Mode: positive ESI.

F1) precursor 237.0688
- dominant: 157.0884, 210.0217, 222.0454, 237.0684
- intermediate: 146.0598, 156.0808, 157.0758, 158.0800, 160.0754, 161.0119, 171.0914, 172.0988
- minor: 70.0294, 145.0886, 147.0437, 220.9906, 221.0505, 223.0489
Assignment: Ion C11H13N2O2S+, likely [M+H]+ of C11H12N2O2S; structure open. Retention time: 704 s.
Candidates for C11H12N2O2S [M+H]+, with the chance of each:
- 5-(methylamino)naphthalene-1-sulfonamide, CNc1cccc2c(S(N)(=O)=O)cccc12 (in silico) (0.15)
- something else (0.85)
Peak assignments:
- m/z 70.0294 C3H4NO+
- m/z 146.0598 C9H8NO+ (C2H5NOS lost)
- m/z 147.0437 C9H7O2+ (C2H6N2S lost)
- m/z 156.0808 C11H10N+ (H3NO2S lost)
- m/z 157.0758 C10H9N2+ (CH4O2S lost)
- m/z 157.0884 C11H11N+•
- m/z 160.0754 C10H10NO+ (CH3NOS lost)
- m/z 171.0914 C11H11N2+ (H2O2S lost)
- m/z 222.0454 C10H10N2O2S+•
- m/z 237.0684 precursor

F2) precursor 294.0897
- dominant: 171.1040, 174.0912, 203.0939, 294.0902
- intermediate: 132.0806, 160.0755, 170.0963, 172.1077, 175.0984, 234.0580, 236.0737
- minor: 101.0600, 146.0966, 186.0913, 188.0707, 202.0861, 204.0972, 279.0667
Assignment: Ion C13H16N3O3S+, likely [M+H]+ of C13H15N3O3S; structure open. Likely class: Naphthalenes. Retention time: 705 s.
Candidates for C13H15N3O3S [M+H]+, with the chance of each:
- CN(C)c1cccc2c(S(=O)(=O)NNC=O)cccc12 (in silico) (0.13)
- something else (0.87)
Peak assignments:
- m/z 132.0806 C9H10N+
- m/z 160.0755 C10H10NO+
- m/z 170.0963 C12H12N+
- m/z 171.1040 C12H13N+•
- m/z 174.0912 C11H12NO+
- m/z 203.0939 C12H13NO2+•
- m/z 234.0580 C12H12NO2S+ (CH4N2O lost)
- m/z 236.0737 C12H14NO2S+ (CH2N2O lost)
- m/z 294.0902 precursor

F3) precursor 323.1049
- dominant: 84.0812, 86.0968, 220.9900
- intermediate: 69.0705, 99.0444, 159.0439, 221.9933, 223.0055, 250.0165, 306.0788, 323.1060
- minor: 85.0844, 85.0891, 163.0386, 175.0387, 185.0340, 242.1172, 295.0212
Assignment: Ion C15H19N2O4S+, likely [M+H]+ of C15H18N2O4S; structure open. Retention time: 702 s.
Peak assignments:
- m/z 69.0705 C5H9+
- m/z 84.0812 C5H10N+
- m/z 86.0968 C5H12N+
- m/z 99.0444 C5H7O2+
- m/z 159.0439 C10H7O2+
- m/z 223.0055 C10H7O4S+
- m/z 242.1172 C15H16NO2+ (H3NO2S lost)
- m/z 250.0165 C11H8NO4S+ (C4H11N lost)
- m/z 323.1060 precursor

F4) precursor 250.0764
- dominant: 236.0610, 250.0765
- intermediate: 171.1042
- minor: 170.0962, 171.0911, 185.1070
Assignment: Unknown. Retention time: 702 s.

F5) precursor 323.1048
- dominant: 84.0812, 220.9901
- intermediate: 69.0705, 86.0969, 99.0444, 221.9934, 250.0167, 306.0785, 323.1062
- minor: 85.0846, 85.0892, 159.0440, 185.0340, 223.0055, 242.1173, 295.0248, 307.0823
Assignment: Ion C15H19N2O4S+, likely [M+H]+ of C15H18N2O4S; structure open. Retention time: 704 s.
Peak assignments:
- m/z 69.0705 C5H9+
- m/z 84.0812 C5H10N+
- m/z 86.0969 C5H12N+
- m/z 99.0444 C5H7O2+
- m/z 159.0440 C10H7O2+
- m/z 223.0055 C10H7O4S+
- m/z 250.0167 C11H8NO4S+ (C4H11N lost)
- m/z 323.1062 precursor

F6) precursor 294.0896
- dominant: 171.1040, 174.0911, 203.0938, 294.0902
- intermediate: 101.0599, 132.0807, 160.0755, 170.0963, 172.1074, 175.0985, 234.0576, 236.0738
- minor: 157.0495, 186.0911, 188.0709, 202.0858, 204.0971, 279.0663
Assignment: Ion C13H16N3O3S+, likely [M+H]+ of C13H15N3O3S; structure open. Likely class: Naphthalenes. Retention time: 702 s.
Candidates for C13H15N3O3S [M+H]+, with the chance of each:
- CN(C)c1cccc2c(S(=O)(=O)NNC=O)cccc12 (in silico) (0.13)
- something else (0.87)
Peak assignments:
- m/z 101.0599 C5H9O2+
- m/z 132.0807 C9H10N+
- m/z 160.0755 C10H10NO+
- m/z 170.0963 C12H12N+
- m/z 171.1040 C12H13N+•
- m/z 174.0911 C11H12NO+
- m/z 203.0938 C12H13NO2+•
- m/z 236.0738 C12H14NO2S+ (CH2N2O lost)
- m/z 294.0902 precursor

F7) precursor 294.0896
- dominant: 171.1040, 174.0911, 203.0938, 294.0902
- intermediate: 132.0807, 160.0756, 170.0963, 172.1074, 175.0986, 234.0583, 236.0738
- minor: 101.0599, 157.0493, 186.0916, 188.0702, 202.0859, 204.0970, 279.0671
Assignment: Ion C13H16N3O3S+, likely [M+H]+ of C13H15N3O3S; structure open. Likely class: Naphthalenes. Retention time: 703 s.
Candidates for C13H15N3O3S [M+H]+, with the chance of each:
- CN(C)c1cccc2c(S(=O)(=O)NNC=O)cccc12 (in silico) (0.13)
- something else (0.87)
Peak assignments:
- m/z 132.0807 C9H10N+
- m/z 160.0756 C10H10NO+
- m/z 170.0963 C12H12N+
- m/z 171.1040 C12H13N+•
- m/z 174.0911 C11H12NO+
- m/z 188.0702 C11H10NO2+
- m/z 203.0938 C12H13NO2+•
- m/z 234.0583 C12H12NO2S+ (CH4N2O lost)
- m/z 236.0738 C12H14NO2S+ (CH2N2O lost)
- m/z 294.0902 precursor

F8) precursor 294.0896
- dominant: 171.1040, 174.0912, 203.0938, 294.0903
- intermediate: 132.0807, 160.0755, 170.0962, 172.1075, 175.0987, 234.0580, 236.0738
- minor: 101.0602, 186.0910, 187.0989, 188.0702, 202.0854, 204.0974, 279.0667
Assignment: Ion C13H16N3O3S+, likely [M+H]+ of C13H15N3O3S; structure open. Likely class: Naphthalenes. Retention time: 704 s.
Candidates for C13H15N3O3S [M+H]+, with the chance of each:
- CN(C)c1cccc2c(S(=O)(=O)NNC=O)cccc12 (in silico) (0.13)
- something else (0.87)
Peak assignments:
- m/z 132.0807 C9H10N+
- m/z 160.0755 C10H10NO+
- m/z 170.0962 C12H12N+
- m/z 171.1040 C12H13N+•
- m/z 174.0912 C11H12NO+
- m/z 203.0938 C12H13NO2+•
- m/z 234.0580 C12H12NO2S+ (CH4N2O lost)
- m/z 236.0738 C12H14NO2S+ (CH2N2O lost)
- m/z 294.0903 precursor

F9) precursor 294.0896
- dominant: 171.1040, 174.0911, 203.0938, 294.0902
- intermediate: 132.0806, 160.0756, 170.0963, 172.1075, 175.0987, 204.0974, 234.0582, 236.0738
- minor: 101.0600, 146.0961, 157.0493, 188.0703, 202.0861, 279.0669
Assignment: Ion C13H16N3O3S+, likely [M+H]+ of C13H15N3O3S; structure open. Likely class: Naphthalenes. Retention time: 701 s.
Candidates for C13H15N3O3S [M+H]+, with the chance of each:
- CN(C)c1cccc2c(S(=O)(=O)NNC=O)cccc12 (in silico) (0.13)
- something else (0.87)
Peak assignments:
- m/z 132.0806 C9H10N+
- m/z 160.0756 C10H10NO+
- m/z 170.0963 C12H12N+
- m/z 171.1040 C12H13N+•
- m/z 174.0911 C11H12NO+
- m/z 188.0703 C11H10NO2+
- m/z 203.0938 C12H13NO2+•
- m/z 234.0582 C12H12NO2S+ (CH4N2O lost)
- m/z 236.0738 C12H14NO2S+ (CH2N2O lost)
- m/z 294.0902 precursor

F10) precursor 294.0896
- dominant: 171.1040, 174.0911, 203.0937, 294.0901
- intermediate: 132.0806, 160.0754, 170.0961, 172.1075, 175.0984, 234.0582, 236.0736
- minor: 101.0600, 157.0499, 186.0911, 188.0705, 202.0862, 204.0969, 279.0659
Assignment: Ion C13H16N3O3S+, likely [M+H]+ of C13H15N3O3S; structure open. Likely class: Naphthalenes. Retention time: 701 s.
Candidates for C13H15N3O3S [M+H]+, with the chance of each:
- CN(C)c1cccc2c(S(=O)(=O)NNC=O)cccc12 (in silico) (0.13)
- something else (0.87)
Peak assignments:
- m/z 132.0806 C9H10N+
- m/z 160.0754 C10H10NO+
- m/z 170.0961 C12H12N+
- m/z 171.1040 C12H13N+•
- m/z 174.0911 C11H12NO+
- m/z 188.0705 C11H10NO2+
- m/z 203.0937 C12H13NO2+•
- m/z 234.0582 C12H12NO2S+ (CH4N2O lost)
- m/z 236.0736 C12H14NO2S+ (CH2N2O lost)
- m/z 294.0901 precursor

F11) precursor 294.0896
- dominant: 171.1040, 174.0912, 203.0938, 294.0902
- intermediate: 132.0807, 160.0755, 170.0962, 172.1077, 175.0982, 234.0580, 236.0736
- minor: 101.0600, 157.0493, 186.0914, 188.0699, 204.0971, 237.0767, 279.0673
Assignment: Ion C13H16N3O3S+, likely [M+H]+ of C13H15N3O3S; structure open. Likely class: Naphthalenes. Retention time: 703 s.
Candidates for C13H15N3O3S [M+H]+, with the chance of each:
- CN(C)c1cccc2c(S(=O)(=O)NNC=O)cccc12 (in silico) (0.13)
- something else (0.87)
Peak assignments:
- m/z 101.0600 C5H9O2+
- m/z 132.0807 C9H10N+
- m/z 160.0755 C10H10NO+
- m/z 170.0962 C12H12N+
- m/z 171.1040 C12H13N+•
- m/z 174.0912 C11H12NO+
- m/z 203.0938 C12H13NO2+•
- m/z 234.0580 C12H12NO2S+ (CH4N2O lost)
- m/z 236.0736 C12H14NO2S+ (CH2N2O lost)
- m/z 294.0902 precursor

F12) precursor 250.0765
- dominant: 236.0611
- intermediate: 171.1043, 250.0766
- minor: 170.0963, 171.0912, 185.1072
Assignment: No confident match or formula. Retention time: 703 s.

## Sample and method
Source given for the study: environmental samples
Method: carboxylic derivatization
Project: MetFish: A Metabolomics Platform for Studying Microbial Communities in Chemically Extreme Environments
